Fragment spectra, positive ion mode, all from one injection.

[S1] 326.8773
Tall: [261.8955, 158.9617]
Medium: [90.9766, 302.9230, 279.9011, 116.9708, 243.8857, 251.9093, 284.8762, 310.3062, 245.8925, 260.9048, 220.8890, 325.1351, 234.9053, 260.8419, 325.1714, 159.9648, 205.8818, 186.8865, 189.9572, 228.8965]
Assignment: No confident match or formula. RT 802 s.

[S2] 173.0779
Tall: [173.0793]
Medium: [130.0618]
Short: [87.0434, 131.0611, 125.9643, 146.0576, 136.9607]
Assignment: Unknown. RT 710 s.

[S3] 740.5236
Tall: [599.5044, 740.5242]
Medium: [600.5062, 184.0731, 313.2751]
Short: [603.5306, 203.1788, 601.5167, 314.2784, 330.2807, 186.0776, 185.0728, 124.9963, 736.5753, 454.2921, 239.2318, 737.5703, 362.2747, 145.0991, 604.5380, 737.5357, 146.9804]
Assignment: The ion is C41H75NO8P+. Estimated probability 1.00. RT 683 s.

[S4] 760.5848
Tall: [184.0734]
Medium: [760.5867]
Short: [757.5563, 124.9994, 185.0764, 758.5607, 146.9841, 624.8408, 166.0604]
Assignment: phosphatidylcholine; PC 34:1; C42H82NO8P; [M+H]+. RT 877 s.

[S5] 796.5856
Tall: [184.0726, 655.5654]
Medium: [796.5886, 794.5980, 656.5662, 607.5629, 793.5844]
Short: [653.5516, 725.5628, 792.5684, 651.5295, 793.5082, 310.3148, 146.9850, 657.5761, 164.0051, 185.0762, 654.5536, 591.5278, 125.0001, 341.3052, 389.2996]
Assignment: The ion is C45H83NO8P+. Class: Glycerophospholipids. Estimated probability 0.98. RT 684 s.

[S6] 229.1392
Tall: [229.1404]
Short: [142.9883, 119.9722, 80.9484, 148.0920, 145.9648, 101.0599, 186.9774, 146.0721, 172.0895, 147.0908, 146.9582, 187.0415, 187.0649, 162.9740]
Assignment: Not annotated. RT 725 s.

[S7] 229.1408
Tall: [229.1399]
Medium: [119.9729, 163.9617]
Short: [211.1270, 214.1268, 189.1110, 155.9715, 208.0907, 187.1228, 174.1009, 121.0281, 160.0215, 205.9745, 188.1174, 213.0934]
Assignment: No annotation. RT 684 s.

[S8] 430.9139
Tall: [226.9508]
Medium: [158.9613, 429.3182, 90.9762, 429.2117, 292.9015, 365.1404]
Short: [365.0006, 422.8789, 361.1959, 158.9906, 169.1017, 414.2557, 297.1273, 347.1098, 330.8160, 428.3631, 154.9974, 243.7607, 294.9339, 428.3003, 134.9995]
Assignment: No confident match or formula. RT 828 s.

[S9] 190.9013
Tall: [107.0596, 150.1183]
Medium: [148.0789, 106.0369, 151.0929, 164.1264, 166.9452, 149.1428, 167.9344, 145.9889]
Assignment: Not annotated. RT 736 s.

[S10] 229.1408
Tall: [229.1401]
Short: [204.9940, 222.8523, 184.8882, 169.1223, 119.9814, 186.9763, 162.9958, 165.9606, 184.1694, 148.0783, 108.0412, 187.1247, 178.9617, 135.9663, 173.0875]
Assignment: Unassigned. RT 704 s.

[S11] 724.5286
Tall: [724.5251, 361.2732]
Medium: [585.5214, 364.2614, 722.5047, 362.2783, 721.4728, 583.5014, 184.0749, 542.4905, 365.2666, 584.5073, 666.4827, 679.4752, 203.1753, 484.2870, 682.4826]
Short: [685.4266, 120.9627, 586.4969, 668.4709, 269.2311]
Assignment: The ion is C41H75NO7P+. Estimated probability 0.98. RT 771 s.

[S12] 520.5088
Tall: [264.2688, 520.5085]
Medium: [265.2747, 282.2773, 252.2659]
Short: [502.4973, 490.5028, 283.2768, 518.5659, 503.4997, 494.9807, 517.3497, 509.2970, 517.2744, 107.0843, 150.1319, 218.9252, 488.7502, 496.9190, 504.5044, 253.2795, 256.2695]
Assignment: Head-group and chain ions give ceramide: Cer 18:1;O2/16:0, C34H67NO3, [M+H-H2O]+. Double-bond positions are not determined. RT 740 s.

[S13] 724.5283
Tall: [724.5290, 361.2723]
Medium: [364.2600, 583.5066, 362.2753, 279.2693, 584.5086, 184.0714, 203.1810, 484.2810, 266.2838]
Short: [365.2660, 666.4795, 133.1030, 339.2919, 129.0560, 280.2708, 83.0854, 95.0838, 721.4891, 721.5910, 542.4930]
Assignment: The ion is C41H75NO7P+. Estimated probability 0.99. RT 714 s.

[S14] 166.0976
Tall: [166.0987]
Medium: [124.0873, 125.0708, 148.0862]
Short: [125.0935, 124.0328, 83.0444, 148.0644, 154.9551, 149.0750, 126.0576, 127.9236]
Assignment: The ion is C8H12N3O+. Estimated probability 1.00. RT 765 s.

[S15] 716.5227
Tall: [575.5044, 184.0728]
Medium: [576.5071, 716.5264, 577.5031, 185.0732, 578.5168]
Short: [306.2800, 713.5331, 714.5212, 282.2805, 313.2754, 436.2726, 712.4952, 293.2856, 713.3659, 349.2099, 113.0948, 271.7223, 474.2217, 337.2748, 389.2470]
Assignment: The ion is C39H75NO8P+. Class: Glycerophospholipids. Estimated probability 1.00. RT 703 s.

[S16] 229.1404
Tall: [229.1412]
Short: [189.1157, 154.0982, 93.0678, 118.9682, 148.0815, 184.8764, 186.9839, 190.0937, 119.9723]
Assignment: No annotation. RT 695 s.

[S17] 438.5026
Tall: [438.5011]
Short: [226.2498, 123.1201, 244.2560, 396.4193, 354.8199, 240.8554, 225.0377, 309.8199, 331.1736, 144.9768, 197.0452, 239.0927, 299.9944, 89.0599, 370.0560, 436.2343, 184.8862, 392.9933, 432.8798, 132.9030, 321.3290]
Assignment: Unknown. RT 697 s.

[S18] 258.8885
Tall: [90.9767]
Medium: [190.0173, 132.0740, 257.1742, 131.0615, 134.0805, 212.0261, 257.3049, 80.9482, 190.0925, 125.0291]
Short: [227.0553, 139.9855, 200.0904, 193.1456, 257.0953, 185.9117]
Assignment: Unassigned. RT 790 s.

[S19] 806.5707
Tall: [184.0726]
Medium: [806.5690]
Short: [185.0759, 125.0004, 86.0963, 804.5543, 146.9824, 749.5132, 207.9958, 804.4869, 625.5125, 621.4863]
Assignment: C46H81NO8P+; most likely C46H80NO8P as [M+H]+. No structure assigned. Class: Glycerophospholipids. Estimated probability 0.92. RT 737 s.

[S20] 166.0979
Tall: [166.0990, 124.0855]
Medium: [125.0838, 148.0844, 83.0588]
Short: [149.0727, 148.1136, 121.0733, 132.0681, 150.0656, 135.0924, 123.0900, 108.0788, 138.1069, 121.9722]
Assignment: No confident match or formula. RT 835 s.

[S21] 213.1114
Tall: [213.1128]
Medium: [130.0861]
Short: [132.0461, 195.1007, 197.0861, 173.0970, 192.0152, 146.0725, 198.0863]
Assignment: Unassigned. RT 859 s.

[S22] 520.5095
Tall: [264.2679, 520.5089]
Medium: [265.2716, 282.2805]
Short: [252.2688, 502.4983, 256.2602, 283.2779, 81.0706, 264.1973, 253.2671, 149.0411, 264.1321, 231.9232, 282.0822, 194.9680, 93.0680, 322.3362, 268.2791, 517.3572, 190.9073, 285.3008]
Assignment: Lipid: Cer 18:1;O2/16:0 (C34H67NO3, [M+H-H2O]+). Double-bond positions are not determined. RT 739 s.

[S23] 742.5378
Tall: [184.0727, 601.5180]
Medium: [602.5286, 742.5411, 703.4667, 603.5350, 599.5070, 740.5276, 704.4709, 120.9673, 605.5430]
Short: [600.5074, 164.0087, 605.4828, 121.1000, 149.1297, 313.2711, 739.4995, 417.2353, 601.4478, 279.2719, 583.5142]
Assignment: The ion is C41H77NO8P+. Class: Glycerophospholipids. Estimated probability 0.99. RT 716 s.

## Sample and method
Organism: Mus musculus
Mass spectrometer: maXis
Study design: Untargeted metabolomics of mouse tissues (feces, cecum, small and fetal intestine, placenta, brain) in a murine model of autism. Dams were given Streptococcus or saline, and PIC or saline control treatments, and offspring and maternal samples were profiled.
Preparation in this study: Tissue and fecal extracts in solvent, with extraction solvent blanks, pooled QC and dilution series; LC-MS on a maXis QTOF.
Project: CalTech murine model autism study
